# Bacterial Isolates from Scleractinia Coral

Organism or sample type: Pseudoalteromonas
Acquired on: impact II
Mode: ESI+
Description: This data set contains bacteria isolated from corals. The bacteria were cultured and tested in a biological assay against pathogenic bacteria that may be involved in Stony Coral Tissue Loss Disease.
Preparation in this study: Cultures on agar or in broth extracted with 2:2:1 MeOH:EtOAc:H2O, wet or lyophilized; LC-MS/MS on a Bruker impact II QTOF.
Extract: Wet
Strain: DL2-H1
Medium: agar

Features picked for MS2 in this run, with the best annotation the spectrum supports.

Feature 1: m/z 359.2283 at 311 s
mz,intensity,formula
70.065,6,C4H8N+
86.097,100,C5H12N+
87.100,5,
110.072,5,C5H8N3+
128.071,9,C6H10NO2+
132.102,9,C6H14NO2+
141.103,15,C7H13N2O+
172.112,11,C12H14N+
201.123,28,C9H17N2O3+
212.092,8,C10H14NO4+
228.134,27,C10H18N3O3+
246.145,14,C10H20N3O4+
342.201,5,C16H28N3O5+
359.229,13,C16H31N4O5+ (precursor)
ID: Ion formula probably C16H31N4O5+.
Ranked candidates for C16H30N4O5 [M+H]+: Leu-Asn-Ile, CCC(C)C(NC(=O)C(CC(N)=O)NC(=O)C(N)CC(C)C)C(=O)O 0.13; Leu-Asn-Leu, CC(C)CC(N)C(=O)NC(CC(N)=O)C(=O)NC(CC(C)C)C(=O)O 0.11; Ile-Asn-Ile, CCC(C)C(N)C(=O)NC(CC(N)=O)C(=O)NC(C(=O)O)C(C)CC 0.10; Ile-Asn-Leu, CCC(C)C(N)C(=O)NC(CC(N)=O)C(=O)NC(CC(C)C)C(=O)O 0.10; Asn-Ile-Leu, CCC(C)C(NC(=O)C(N)CC(N)=O)C(=O)NC(CC(C)C)C(=O)O 0.04; other 0.52

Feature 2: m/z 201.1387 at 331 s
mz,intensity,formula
91.055,7,C7H7+
118.065,22,C8H8N+
145.077,5,C9H9N2+
158.084,37,C10H10N2+•
171.091,19,C11H11N2+
201.139,100,C13H17N2+ (precursor)
ID: Likely formula C13H16N2 ([M+H]+, ion C13H17N2+). Class: Azoles.
Ranked candidates for C13H16N2 [M+H]+: 2-butyl-5-phenyl-1H-imidazole, CCCCc1ncc(-c2ccccc2)[nH]1 0.46; 2-(2-methylpropyl)-5-phenyl-1H-imidazole, CC(C)Cc1ncc(-c2ccccc2)[nH]1 0.04; 2-butan-2-yl-5-phenyl-1H-imidazole, CCC(C)c1ncc(-c2ccccc2)[nH]1 0.03; other 0.47

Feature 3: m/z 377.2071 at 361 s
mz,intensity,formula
72.081,13,C4H10N+
82.065,66,C5H8N+
86.097,56,C5H12N+
91.055,8,C7H7+
110.071,5,
120.081,14,C8H10N+
155.087,6,
172.112,100,C12H14N+
195.150,26,C11H19N2O+
213.160,24,C11H21N2O2+
218.118,71,C13H16NO2+
241.155,49,C12H21N2O3+
377.207,84,C20H29N2O5+ (precursor)
ID: Likely formula C20H28N2O5 ([M+H]+, ion C20H29N2O5+).

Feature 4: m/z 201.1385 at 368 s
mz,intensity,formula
91.054,9,C7H7+
118.065,26,C8H8N+
145.076,3,C9H9N2+
158.084,77,C10H10N2+•
159.088,10,
171.091,2,
201.138,100,C13H17N2+ (precursor)
ID: Likely formula C13H16N2 ([M+H]+, ion C13H17N2+).
Ranked candidates for C13H16N2 [M+H]+: 2-butyl-5-phenyl-1H-imidazole, CCCCc1ncc(-c2ccccc2)[nH]1 0.46; 2-(2-methylpropyl)-5-phenyl-1H-imidazole, CC(C)Cc1ncc(-c2ccccc2)[nH]1 0.04; 2-butan-2-yl-5-phenyl-1H-imidazole, CCC(C)c1ncc(-c2ccccc2)[nH]1 0.03; other 0.47

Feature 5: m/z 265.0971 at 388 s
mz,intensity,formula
107.050,6,C7H7O+
167.061,12,C11H7N2+
206.084,71,C14H10N2+•
219.091,19,C15H11N2+
247.087,23,C16H11N2O+
265.097,100,C16H13N2O2+ (precursor)
ID: Likely formula C16H12N2O2 ([M+H]+, ion C16H13N2O2+).
Ranked candidates for C16H12N2O2 [M+H]+: Perlolyrine, OCc1ccc(-c2nccc3c2[nH]c2ccccc23)o1 0.45; [2-(9H-pyrido[3,4-b]indol-1-yl)furan-3-yl]methanol, OCc1ccoc1-c1nccc2c1[nH]c1ccccc12 0.20; OCc1ccc(-c2nccc3[nH]c4ccccc4c23)o1 0.05; other 0.30

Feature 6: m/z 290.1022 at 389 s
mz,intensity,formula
86.096,7,
146.060,5,C9H8NO+
226.086,18,C14H12NO2+
244.097,100,C14H14NO3+
290.102,31,C15H16NO5+ (precursor)
ID: Likely formula C15H15NO5 ([M+H]+, ion C15H16NO5+).

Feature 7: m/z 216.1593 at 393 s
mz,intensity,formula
86.097,100,C5H12N+
132.102,85,C6H14NO2+
170.154,11,C10H20NO+
ID: Likely formula C11H21NO3 ([M+H]+, ion C11H22NO3+).
Ranked candidates for C11H21NO3 [M+H]+: 4-methyl-2-(3-methylbutanoylamino)pentanoic acid, CC(C)CC(=O)NC(CC(C)C)C(=O)O (in silico) 0.05; 4-methyl-2-(2-methylbutanoylamino)pentanoic acid, CCC(C)C(=O)NC(CC(C)C)C(=O)O 0.05; other 0.90

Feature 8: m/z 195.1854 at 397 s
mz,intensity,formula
95.086,2,
109.076,59,C6H9N2+
139.123,3,C8H15N2+
152.131,43,
195.186,100,C12H23N2+ (precursor)
ID: Ion formula C12H23N2+; adduct and structure open. Class: Azoles.

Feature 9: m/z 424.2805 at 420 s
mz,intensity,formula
83.060,5,C4H7N2+
86.097,5,C5H12N+
97.101,11,C7H13+
110.071,100,C5H8N3+
112.087,7,C5H10N3+
156.077,38,C6H10N3O2+
378.275,10,C21H36N3O3+
424.281,84,C22H38N3O5+ (precursor)
ID: Likely formula C22H37N3O5 ([M+H]+, ion C22H38N3O5+). Class: Carboxylic acids and derivatives.
Ranked candidates for C22H37N3O5 [M+H]+: O=C(O)CCCCCCCCCCCCCCC(=O)NC(Cc1cnc[nH]1)C(=O)O (in silico) 0.13; CCCCCCCC(=O)OCCCCCCCC(=O)NC(Cc1cnc[nH]1)C(=O)O (in silico) 0.03; other 0.84

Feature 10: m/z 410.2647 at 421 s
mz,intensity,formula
69.070,3,C5H9+
86.097,9,C5H12N+
110.071,74,C5H8N3+
125.060,10,C7H9O2+
156.077,28,C6H10N3O2+
172.112,7,C12H14N+
251.140,8,C13H19N2O3+
364.260,12,C20H34N3O3+
410.264,100,C21H36N3O5+ (precursor)
ID: Likely formula C21H35N3O5 ([M+H]+, ion C21H36N3O5+).
Ranked candidates for C21H35N3O5 [M+H]+: O=C(O)CCCCCCCCCCCCCC(=O)NC(Cc1cnc[nH]1)C(=O)O (in silico) 0.21; other 0.79

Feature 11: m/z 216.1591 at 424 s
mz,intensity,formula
86.097,100,C5H12N+
132.102,91,C6H14NO2+
170.154,10,C10H20NO+
216.160,4,C11H22NO3+ (precursor)
ID: Likely formula C11H21NO3 ([M+H]+, ion C11H22NO3+).
Ranked candidates for C11H21NO3 [M+H]+: 4-methyl-2-(3-methylbutanoylamino)pentanoic acid, CC(C)CC(=O)NC(CC(C)C)C(=O)O (in silico) 0.05; 4-methyl-2-(2-methylbutanoylamino)pentanoic acid, CCC(C)C(=O)NC(CC(C)C)C(=O)O 0.05; other 0.90

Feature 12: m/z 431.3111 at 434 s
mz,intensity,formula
72.081,2,
86.097,40,C5H12N+
132.102,55,C6H14NO2+
170.153,9,C10H20NO+
216.159,100,C11H22NO3+
ID: Ion formula C22H43N2O6+; adduct and structure open.

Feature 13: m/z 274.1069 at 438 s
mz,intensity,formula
86.097,13,
114.128,25,
156.176,5,
210.091,25,C14H12NO+
228.102,100,C14H14NO2+
274.107,28,C15H16NO4+ (precursor)
ID: C15H16NO4+ fits the precursor and fragments; [M+H]+ of C15H15NO4. Structure not assigned.

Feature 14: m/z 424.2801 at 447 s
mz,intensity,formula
81.070,2,
83.061,4,C4H7N2+
93.045,3,C5H5N2+
95.060,6,C5H7N2+
97.101,8,C7H13+
107.086,3,
110.071,66,C5H8N3+
111.074,4,
112.087,4,C5H10N3+
125.096,8,C8H13O+
156.077,27,C6H10N3O2+
378.275,12,C21H36N3O3+
424.280,100,C22H38N3O5+ (precursor)
ID: Likely formula C22H37N3O5 ([M+H]+, ion C22H38N3O5+).
Ranked candidates for C22H37N3O5 [M+H]+: O=C(O)CCCCCCCCCCCCCCC(=O)NC(Cc1cnc[nH]1)C(=O)O (in silico) 0.13; CCCCCCCC(=O)OCCCCCCCC(=O)NC(Cc1cnc[nH]1)C(=O)O (in silico) 0.03; other 0.84

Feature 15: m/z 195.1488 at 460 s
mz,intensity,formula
81.045,4,C4H5N2+
137.071,71,C7H9N2O+
180.126,7,C10H16N2O+•
195.149,100,C11H19N2O+ (precursor)
ID: Ion formula C11H19N2O+; adduct and structure open.

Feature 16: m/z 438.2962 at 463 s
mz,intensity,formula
70.065,8,C4H8N+
83.061,4,C4H7N2+
86.096,8,C5H12N+
95.060,12,C5H7N2+
97.102,9,C7H13+
110.071,83,C5H8N3+
111.075,6,
112.086,14,C5H10N3+
125.095,7,C8H13O+
142.159,11,C9H20N+
156.077,31,C6H10N3O2+
168.077,5,C7H10N3O2+
200.067,10,C7H10N3O4+
245.088,9,
259.201,5,C13H27N2O3+
392.290,9,C22H38N3O3+
406.237,3,
415.302,4,
428.750,13,
438.295,100,C23H40N3O5+ (precursor)
ID: Likely formula C23H39N3O5 ([M+H]+, ion C23H40N3O5+).
Ranked candidates for C23H39N3O5 [M+H]+: O=C(O)CCCCCCCCCCCCCCCC(=O)NC(Cc1cnc[nH]1)C(=O)O (in silico) 0.12; CCCCCCCCOC(=O)CCCCCCCC(=O)NC(Cc1cnc[nH]1)C(=O)O (in silico) 0.04; other 0.84

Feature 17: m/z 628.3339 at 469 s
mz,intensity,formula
120.081,66,C8H10N+
176.106,16,C11H14NO+
221.128,100,C12H17N2O2+
249.123,31,C13H17N2O3+
327.228,5,C17H31N2O4+
396.193,15,C22H26N3O4+
497.240,9,
610.324,6,C32H44N5O7+
628.333,35,C32H46N5O8+ (precursor)
ID: Likely formula C32H45N5O8 ([M+H]+, ion C32H46N5O8+).
Ranked candidates for C32H45N5O8 [M+H]+: CC(C)CC(NC(=O)C(NC(=O)C(Cc1ccccc1)NC(=O)C(Cc1ccccc1)NC(=O)C(N)C(C)O)C(C)O)C(=O)O (in silico) 0.09; CCC(C)C(NC(=O)C(NC(=O)C(Cc1ccccc1)NC(=O)C(Cc1ccccc1)NC(=O)C(N)C(C)O)C(C)O)C(=O)O (in silico) 0.08; other 0.83

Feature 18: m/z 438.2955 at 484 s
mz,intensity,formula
81.070,2,
83.061,4,C4H7N2+
93.045,3,
95.060,8,C5H7N2+
97.101,8,C7H13+
107.085,3,
110.071,78,C5H8N3+
111.074,5,
112.087,5,C5H10N3+
125.096,7,C8H13O+
156.077,35,C6H10N3O2+
392.291,13,C22H38N3O3+
438.296,100,C23H40N3O5+ (precursor)
ID: Likely formula C23H39N3O5 ([M+H]+, ion C23H40N3O5+).
Ranked candidates for C23H39N3O5 [M+H]+: O=C(O)CCCCCCCCCCCCCCCC(=O)NC(Cc1cnc[nH]1)C(=O)O (in silico) 0.12; CCCCCCCCOC(=O)CCCCCCCC(=O)NC(Cc1cnc[nH]1)C(=O)O (in silico) 0.04; other 0.84
